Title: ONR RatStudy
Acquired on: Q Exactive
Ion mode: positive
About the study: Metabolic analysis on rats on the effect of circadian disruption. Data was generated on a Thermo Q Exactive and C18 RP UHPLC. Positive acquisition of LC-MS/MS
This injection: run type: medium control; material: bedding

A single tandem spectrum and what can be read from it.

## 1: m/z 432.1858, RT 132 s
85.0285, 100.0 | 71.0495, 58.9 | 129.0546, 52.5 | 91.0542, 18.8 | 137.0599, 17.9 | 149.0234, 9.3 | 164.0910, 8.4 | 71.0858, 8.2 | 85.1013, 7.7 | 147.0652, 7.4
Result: C19H30NO10+; most likely C19H26O10 as [M+NH4]+. No structure assigned. Confidence 0.96.
